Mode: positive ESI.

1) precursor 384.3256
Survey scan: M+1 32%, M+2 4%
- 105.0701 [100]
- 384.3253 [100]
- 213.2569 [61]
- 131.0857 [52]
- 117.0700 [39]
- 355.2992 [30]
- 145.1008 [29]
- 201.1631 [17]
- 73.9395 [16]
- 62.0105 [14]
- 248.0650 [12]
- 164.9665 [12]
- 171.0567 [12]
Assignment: The ion is C26H42NO+. May be an in-source fragment. (p = 0.99). RT = 23.4 min Energy setting: 30.

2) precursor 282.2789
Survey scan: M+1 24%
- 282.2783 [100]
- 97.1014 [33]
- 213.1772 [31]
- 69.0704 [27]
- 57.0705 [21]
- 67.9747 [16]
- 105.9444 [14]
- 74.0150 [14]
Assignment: The ion is C18H36NO+. May be an in-source fragment. (p = 0.97). RT = 23.5 min Energy setting: 30.

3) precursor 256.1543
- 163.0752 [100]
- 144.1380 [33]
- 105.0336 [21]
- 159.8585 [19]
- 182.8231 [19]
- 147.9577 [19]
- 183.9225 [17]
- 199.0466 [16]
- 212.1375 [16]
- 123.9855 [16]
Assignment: The ion is C13H22NO4+. This ion alone may not settle the call. (p = 0.98). RT = 23.5 min Energy setting: 30.

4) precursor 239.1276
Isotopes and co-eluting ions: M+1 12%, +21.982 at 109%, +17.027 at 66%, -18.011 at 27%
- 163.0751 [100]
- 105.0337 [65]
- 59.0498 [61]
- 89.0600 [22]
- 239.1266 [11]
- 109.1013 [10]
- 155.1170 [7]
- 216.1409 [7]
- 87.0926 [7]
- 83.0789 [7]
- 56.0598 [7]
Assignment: Likely formula C13H18O4 ([M+H]+, ion C13H19O4+). (p = 0.96). RT = 23.5 min Energy setting: 30.
Structure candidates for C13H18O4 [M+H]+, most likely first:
  2-[2-(2-methoxyethoxy)ethoxy]-1-phenylethanone, COCCOCCOCC(=O)c1ccccc1, p=0.14
  1-(2-hydroxypropoxy)propan-2-yl benzoate, CC(O)COCC(C)OC(=O)c1ccccc1, p=0.09
  other, p=0.77

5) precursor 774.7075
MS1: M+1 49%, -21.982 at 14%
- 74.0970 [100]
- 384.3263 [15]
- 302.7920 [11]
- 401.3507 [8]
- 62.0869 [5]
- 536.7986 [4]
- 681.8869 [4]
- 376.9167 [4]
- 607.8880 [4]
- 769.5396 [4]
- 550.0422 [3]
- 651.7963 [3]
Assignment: The ion is C51H93NNaO2+. This ion alone may not settle the call. (p = 0.97). RT = 23.5 min Energy setting: 30.

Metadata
Instrument: Thermo Q Exactive HF-X Orbitrap
Study design: Hep3B liver cells expressing wild type or I148M mutant PNPLA3 were grown with or without oleic acid to study effects on the cellular lipidome. The design crosses genotype with oleic acid supplementation, with three biological replicates and technical injections each.
Method: data-dependent MS2, positive mode
Run type: pooled QC
Sample: material: Hep3B Cells; chromatography: Reversed phase; Thermo Accucore C30 (150 x 2.1mm,2.6um)
Dataset: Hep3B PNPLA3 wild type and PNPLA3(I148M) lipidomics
